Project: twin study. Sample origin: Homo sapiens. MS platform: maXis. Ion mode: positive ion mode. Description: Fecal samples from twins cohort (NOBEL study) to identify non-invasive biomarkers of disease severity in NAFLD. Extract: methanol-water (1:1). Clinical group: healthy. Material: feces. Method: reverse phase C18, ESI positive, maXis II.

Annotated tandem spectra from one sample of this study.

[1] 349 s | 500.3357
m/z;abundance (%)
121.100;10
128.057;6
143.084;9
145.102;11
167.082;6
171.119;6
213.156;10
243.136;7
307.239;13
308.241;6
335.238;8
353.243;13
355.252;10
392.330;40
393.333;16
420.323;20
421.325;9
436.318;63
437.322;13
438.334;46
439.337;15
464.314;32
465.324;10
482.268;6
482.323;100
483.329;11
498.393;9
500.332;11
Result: Composition C30H46NO5+; not identified further.
Peaks:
  121.100 = C9H13+
  143.084 = C11H11+
  243.136 = C16H19O2+
  307.239 = C23H31+
  392.330 = C28H42N+
  420.323 = C29H42NO+ loss of CH4O4
  436.318 = C29H42NO2+ loss of CH2O2 + H2O
  438.334 = C29H44NO2+ loss of CH2O3
  464.314 = C30H42NO3+ loss of 2 H2O
  482.323 = C30H44NO4+ loss of H2O
  500.332 = C30H46NO5+ precursor

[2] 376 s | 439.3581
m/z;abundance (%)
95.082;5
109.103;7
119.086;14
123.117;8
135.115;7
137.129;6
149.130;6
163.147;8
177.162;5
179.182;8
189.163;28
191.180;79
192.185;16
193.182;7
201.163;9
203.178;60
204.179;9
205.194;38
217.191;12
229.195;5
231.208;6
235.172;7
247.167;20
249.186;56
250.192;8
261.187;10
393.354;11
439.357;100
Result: Composition C30H47O2+; not identified further.
Peaks:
  119.086 = C9H11+
  163.147 = C12H19+
  189.163 = C14H21+
  191.180 = C14H23+
  201.163 = C15H21+
  203.178 = C15H23+
  205.194 = C15H25+
  229.195 = C17H25+
  231.208 = C17H27+
  247.167 = C16H23O2+
  439.357 = C30H47O2+ precursor

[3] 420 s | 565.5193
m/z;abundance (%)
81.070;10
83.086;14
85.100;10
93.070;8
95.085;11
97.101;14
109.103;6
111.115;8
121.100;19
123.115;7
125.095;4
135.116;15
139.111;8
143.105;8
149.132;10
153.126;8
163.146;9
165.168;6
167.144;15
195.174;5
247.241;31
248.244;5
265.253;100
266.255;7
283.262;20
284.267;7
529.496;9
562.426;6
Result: Composition C36H69O4+; not identified further. Class: Fatty Acyls.
Peaks:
  81.070 = C6H9+
  83.086 = C6H11+
  85.100 = C6H13+
  93.070 = C7H9+
  95.085 = C7H11+
  97.101 = C7H13+
  111.115 = C8H15+
  121.100 = C9H13+
  123.115 = C9H15+
  125.095 = C8H13O+
  135.116 = C10H15+
  139.111 = C9H15O+
  143.105 = C8H15O2+
  149.132 = C11H17+
  153.126 = C10H17O+
  195.174 = C13H23O+
  247.241 = C18H31+
  265.253 = C18H33O+
  283.262 = C18H35O2+
  529.496 = C36H65O2+ loss of 2 H2O

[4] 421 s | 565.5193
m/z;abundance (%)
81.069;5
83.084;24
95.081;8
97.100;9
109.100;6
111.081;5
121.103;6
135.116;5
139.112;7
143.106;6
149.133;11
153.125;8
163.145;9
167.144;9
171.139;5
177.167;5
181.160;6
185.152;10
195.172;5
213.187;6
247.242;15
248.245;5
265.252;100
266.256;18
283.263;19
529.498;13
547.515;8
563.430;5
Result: Composition C36H69O4+; not identified further.
Peaks:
  81.069 = C6H9+
  83.084 = C6H11+
  97.100 = C7H13+
  109.100 = C8H13+
  135.116 = C10H15+
  143.106 = C8H15O2+
  185.152 = C11H21O2+
  195.172 = C13H23O+
  247.242 = C18H31+
  265.252 = C18H33O+
  283.263 = C18H35O2+
  529.498 = C36H65O2+ loss of 2 H2O

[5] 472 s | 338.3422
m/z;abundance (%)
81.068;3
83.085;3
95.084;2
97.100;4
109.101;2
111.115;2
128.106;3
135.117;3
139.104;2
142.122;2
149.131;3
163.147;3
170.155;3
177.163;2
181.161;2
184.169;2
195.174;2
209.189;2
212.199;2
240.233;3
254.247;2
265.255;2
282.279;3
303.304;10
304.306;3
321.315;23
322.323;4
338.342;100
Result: Likely formula C22H43NO ([M+H]+, ion C22H44NO+). Class: Fatty Acyls.
Peaks:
  83.085 = C6H11+
  97.100 = C7H13+
  109.101 = C8H13+
  128.106 = C7H14NO+
  135.117 = C10H15+
  142.122 = C8H16NO+
  149.131 = C11H17+
  163.147 = C12H19+
  177.163 = C13H21+
  184.169 = C11H22NO+
  195.174 = C13H23O+
  209.189 = C14H25O+
  212.199 = C13H26NO+
  254.247 = C16H32NO+ loss of C6H12
  282.279 = C18H36NO+ loss of C4H8
  303.304 = C22H39+ loss of H2O + NH3
  321.315 = C22H41O+ loss of NH3
  338.342 = C22H44NO+ precursor

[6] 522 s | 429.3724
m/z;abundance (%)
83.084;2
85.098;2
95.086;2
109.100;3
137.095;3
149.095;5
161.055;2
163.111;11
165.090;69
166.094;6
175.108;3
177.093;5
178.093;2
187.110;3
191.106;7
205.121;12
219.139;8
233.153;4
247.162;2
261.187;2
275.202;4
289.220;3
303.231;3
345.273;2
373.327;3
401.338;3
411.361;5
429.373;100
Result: Composition C29H49O2+; not identified further.
Peaks:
  109.100 = C8H13+
  149.095 = C10H13O+
  163.111 = C11H15O+
  165.090 = C10H13O2+
  191.106 = C12H15O2+
  205.121 = C13H17O2+
  233.153 = C15H21O2+
  303.231 = C20H31O2+
  401.338 = C27H45O2+ loss of C2H4
  411.361 = C29H47O+ loss of H2O
  429.373 = C29H49O2+ precursor

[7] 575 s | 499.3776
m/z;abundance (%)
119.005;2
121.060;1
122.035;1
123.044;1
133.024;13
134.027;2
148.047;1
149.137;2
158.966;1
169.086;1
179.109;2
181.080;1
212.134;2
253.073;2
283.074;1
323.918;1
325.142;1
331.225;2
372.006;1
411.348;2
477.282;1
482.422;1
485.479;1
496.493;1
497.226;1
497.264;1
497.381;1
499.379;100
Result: No confident match or formula.

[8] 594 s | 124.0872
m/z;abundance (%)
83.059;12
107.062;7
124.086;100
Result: Composition C6H10N3+; not identified further.
Peaks:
  83.059 = C4H7N2+ loss of C2H3N
  124.086 = C6H10N3+ precursor
